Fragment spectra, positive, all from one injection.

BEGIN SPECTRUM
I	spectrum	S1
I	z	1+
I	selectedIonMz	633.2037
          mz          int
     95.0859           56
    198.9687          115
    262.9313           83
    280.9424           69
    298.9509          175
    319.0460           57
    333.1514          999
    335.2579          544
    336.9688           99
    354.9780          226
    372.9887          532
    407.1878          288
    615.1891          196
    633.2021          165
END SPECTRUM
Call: No annotation. Observed at 441 s.

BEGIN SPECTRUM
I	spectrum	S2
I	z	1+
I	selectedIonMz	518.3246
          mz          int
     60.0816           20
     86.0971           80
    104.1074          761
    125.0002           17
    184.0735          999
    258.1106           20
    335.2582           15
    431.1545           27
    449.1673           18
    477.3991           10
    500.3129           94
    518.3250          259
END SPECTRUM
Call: Level 3: LPC 18:3 | C26H48NO7P | [M+H]+. The chain is known only by its carbons and double bonds. Observed at 458 s.

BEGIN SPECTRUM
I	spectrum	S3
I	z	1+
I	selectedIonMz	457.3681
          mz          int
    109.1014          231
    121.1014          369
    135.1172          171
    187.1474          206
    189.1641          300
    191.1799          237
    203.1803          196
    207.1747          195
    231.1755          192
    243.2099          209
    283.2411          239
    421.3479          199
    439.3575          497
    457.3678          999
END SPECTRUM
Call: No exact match. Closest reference: Panaxadiol, CC1(C)CCCC(C)(C2CCC3(C)C2C(O)CC2C4(C)CCC(O)C(C)(C)C4CCC23C)O1 ([M+H-H2O]+ 443.3884), shifted by +13.9793 (+O -H2). Ion formula C30H49O3+. Treat the relationship as a lead only. Observed at 438 s.

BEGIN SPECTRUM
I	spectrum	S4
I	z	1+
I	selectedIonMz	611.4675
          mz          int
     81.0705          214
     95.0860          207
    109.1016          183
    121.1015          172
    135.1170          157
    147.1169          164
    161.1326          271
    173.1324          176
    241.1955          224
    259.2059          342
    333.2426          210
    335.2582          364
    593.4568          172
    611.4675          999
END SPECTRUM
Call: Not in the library, but it fragments like DG 36:6 offset by -2.0157 = -H2. So [M+H]+ of C39H62O5. The scaffold is a hypothesis. Observed at 457 s.

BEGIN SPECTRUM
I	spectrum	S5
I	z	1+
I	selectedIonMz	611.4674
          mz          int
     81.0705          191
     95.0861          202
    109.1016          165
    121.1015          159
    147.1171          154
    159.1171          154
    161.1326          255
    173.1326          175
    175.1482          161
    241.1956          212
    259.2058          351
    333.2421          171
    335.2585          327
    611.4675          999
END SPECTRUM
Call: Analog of DG 36:6; mass difference -2.0157, -H2. Ion C39H63O5+, neutral C39H62O5. Suggests two fewer hydrogens (one more ring or double bond). The scaffold is a hypothesis. Observed at 461 s.

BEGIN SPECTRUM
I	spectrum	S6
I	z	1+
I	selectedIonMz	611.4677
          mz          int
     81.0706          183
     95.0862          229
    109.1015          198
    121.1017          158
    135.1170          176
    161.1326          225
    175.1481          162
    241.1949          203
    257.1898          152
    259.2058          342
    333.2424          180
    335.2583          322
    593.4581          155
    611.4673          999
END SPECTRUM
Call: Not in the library, but it fragments like DG 36:6 offset by -2.0157 = -H2. That gives C39H62O5 ([M+H]+). The formula is firmer than the structure. Observed at 451 s.

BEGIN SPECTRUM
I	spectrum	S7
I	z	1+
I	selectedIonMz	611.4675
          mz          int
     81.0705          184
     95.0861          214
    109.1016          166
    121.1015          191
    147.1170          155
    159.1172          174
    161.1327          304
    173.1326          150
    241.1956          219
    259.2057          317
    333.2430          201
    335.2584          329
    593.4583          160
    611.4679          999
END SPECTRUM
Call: The ion is C39H63O5+. Observed at 466 s.

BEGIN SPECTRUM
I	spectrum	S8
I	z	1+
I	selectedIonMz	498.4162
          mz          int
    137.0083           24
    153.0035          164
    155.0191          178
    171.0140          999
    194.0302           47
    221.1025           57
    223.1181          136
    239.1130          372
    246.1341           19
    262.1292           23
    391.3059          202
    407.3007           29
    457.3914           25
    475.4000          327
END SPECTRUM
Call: Unknown. Observed at 471 s.

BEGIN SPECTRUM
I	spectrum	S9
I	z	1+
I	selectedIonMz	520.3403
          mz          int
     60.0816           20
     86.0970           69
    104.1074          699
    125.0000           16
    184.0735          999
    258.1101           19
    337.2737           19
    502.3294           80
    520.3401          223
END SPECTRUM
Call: [M+H]+ of LPC 18:2, C26H50NO7P (rule-based lipid annotation). The chain is known only by its carbons and double bonds. Observed at 471 s.

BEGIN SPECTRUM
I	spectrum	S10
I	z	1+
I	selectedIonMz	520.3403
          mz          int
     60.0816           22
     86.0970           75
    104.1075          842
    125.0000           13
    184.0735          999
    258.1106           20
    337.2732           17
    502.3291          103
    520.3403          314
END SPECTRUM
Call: Lipid: LPC 18:2 (C26H50NO7P, [M+H]+). Observed at 473 s.

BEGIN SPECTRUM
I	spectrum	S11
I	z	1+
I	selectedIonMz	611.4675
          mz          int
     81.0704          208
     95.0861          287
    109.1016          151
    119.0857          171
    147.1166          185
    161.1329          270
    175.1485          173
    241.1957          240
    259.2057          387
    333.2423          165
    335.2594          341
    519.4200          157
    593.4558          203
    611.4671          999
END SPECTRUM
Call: The ion is C39H63O5+. Observed at 447 s.

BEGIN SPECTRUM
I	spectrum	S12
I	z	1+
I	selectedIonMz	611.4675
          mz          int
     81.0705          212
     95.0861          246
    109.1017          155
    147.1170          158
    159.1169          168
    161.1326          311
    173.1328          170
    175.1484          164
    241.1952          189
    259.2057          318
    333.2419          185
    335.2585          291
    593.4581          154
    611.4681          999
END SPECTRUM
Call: The ion is C39H63O5+. Observed at 465 s.

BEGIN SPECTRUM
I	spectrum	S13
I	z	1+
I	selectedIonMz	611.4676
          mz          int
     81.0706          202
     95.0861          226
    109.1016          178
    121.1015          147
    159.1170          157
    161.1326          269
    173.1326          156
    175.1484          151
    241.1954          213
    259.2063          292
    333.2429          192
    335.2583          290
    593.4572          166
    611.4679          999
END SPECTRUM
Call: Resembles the [M+H]+ spectrum of DG 36:6 (m/z 613.4827); the precursor differs by -H2. That gives C39H62O5 ([M+H]+). The formula is firmer than the structure. Observed at 462 s.

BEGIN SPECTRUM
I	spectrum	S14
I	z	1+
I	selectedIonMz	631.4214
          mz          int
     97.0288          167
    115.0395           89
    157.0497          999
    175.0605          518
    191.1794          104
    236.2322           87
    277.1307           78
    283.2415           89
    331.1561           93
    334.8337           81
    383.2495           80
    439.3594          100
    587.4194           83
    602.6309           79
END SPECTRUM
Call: The ion is C37H59O8+. Likely class: Prenol lipids. Observed at 439 s.

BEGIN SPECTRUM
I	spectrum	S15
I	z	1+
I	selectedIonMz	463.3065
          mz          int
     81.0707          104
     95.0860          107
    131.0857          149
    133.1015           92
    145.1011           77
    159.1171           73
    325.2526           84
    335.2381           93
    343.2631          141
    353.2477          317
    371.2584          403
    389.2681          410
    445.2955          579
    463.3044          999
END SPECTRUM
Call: The ion is C27H43O6+. Observed at 439 s.

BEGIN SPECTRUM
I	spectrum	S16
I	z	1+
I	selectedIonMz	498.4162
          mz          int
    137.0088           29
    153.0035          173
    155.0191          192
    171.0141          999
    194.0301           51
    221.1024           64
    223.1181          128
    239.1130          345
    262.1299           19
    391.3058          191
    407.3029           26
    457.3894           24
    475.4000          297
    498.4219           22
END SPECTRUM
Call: No confident match or formula. Observed at 459 s.

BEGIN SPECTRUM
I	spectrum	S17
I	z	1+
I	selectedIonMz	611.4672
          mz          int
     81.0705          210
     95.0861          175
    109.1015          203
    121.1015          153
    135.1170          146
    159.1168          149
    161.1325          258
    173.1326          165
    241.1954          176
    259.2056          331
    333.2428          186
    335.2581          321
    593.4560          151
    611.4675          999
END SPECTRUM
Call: The ion is C39H63O5+. Observed at 452 s.

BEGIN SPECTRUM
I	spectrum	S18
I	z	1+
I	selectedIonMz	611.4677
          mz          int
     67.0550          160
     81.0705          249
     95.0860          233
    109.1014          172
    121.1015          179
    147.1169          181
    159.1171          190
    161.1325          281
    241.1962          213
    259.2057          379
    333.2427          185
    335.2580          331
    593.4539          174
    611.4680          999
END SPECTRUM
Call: The ion is C39H63O5+. Observed at 450 s.

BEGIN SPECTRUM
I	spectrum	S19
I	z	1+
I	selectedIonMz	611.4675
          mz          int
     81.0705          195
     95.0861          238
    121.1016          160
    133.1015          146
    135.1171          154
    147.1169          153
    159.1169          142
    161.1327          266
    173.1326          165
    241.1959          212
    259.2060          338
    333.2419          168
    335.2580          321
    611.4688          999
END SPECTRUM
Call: The ion is C39H63O5+. Observed at 467 s.

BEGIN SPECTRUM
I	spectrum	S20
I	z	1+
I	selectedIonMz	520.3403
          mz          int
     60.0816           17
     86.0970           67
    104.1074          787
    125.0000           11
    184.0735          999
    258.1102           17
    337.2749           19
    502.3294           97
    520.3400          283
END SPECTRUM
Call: Fragments are those of a lysophosphatidylcholine. Mass fits LPC 18:2, C26H50NO7P, as [M+H]+. The chain is known only by its carbons and double bonds. Observed at 476 s.

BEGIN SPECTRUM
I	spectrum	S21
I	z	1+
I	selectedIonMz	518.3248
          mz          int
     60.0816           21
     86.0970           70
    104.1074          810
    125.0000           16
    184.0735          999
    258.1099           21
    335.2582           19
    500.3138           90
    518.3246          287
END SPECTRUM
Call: LPC 18:3, C26H48NO7P, [M+H]+; lysophosphatidylcholine by its class-specific fragments. The chain is known only by its carbons and double bonds. Observed at 455 s.

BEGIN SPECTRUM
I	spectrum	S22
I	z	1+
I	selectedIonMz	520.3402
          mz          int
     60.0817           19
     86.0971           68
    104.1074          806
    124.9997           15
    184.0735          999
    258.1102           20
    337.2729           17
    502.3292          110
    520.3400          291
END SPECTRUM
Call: LPC 18:2, C26H50NO7P, [M+H]+; lysophosphatidylcholine by its class-specific fragments. Observed at 474 s.

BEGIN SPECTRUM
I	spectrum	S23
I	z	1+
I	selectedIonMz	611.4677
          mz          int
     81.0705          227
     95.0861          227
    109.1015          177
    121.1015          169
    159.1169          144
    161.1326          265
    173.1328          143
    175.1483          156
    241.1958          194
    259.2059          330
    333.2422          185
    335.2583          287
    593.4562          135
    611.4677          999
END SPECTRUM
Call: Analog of DG 36:6; mass difference -2.0157, -H2. So [M+H]+ of C39H62O5. Probably two fewer hydrogens (one more ring or double bond); the site is not known. The scaffold is a hypothesis. Observed at 458 s.

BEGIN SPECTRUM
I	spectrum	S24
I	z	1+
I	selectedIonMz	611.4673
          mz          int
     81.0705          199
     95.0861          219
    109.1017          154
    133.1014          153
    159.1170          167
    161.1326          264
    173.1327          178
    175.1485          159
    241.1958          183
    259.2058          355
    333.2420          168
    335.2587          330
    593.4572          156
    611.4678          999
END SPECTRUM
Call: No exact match. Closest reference: DG 36:6 ([M+H]+ 613.4827), shifted by -2.0157 (-H2). Ion C39H63O5+, neutral C39H62O5. Treat the relationship as a lead only. Observed at 463 s.

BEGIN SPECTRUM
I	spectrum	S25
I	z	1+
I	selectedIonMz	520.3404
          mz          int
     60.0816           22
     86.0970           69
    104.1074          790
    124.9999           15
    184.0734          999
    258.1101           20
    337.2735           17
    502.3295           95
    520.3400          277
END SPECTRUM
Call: [M+H]+ of LPC 18:2, C26H50NO7P (rule-based lipid annotation). Observed at 472 s.

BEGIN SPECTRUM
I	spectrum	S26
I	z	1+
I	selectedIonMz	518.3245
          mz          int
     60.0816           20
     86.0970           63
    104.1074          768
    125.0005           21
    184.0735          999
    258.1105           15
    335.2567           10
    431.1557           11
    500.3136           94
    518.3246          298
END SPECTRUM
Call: Level 3: LPC 18:3 | C26H48NO7P | [M+H]+. Observed at 456 s.

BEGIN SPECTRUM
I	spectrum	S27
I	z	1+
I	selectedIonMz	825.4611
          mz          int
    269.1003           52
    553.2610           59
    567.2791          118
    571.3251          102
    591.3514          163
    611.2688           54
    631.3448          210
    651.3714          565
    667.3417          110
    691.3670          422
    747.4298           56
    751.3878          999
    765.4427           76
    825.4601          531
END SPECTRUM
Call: Not annotated. Observed at 464 s.

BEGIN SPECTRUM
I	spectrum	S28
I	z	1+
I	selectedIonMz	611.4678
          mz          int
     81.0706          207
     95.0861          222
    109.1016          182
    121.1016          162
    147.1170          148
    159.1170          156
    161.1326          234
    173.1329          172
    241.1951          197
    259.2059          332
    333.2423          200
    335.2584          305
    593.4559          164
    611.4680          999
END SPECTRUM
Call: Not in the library, but it fragments like DG 36:6 offset by -2.0157 = -H2. Formula C39H62O5, [M+H]+. The scaffold is a hypothesis. Observed at 453 s.

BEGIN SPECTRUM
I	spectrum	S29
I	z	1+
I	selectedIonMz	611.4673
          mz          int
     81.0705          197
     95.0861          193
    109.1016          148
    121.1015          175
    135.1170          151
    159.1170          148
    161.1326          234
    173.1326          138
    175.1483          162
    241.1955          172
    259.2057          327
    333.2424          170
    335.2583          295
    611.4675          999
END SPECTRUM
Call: Level 3: related to DG 36:6, with -H2 (-2.0157 Da). Likely C39H62O5, observed as [M+H]+. Treat the relationship as a lead only. Observed at 460 s.

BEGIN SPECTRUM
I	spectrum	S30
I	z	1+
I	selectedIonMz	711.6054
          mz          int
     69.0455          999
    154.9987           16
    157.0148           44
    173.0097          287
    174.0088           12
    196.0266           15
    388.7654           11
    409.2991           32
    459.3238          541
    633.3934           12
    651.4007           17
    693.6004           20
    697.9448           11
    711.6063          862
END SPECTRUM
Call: Unknown. Observed at 475 s.

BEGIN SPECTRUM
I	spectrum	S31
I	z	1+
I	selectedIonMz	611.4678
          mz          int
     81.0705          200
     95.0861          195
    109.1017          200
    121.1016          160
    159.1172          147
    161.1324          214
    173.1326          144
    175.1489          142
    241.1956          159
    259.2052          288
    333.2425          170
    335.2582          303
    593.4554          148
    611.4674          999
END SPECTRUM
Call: The ion is C39H63O5+. Observed at 448 s.

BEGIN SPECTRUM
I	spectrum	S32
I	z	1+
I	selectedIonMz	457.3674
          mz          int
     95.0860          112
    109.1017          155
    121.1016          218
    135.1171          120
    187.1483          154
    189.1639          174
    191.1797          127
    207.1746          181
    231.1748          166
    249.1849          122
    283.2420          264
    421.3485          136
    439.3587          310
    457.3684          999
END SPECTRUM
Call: The ion is C30H49O3+. Observed at 454 s.

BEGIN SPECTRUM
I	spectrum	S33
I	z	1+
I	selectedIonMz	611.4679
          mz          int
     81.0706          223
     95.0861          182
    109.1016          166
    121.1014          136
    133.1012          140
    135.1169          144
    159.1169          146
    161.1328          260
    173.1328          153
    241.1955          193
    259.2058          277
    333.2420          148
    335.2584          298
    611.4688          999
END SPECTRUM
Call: Level 3: related to DG 36:6, with -H2 (-2.0157 Da). Formula C39H62O5, [M+H]+. The scaffold is a hypothesis. Observed at 469 s.

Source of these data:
Organism or sample type: Betula papyrifera
Instrument: Orbitrap Fusion
Material: leaf
Setting: botanical garden, adult live plants
Dataset: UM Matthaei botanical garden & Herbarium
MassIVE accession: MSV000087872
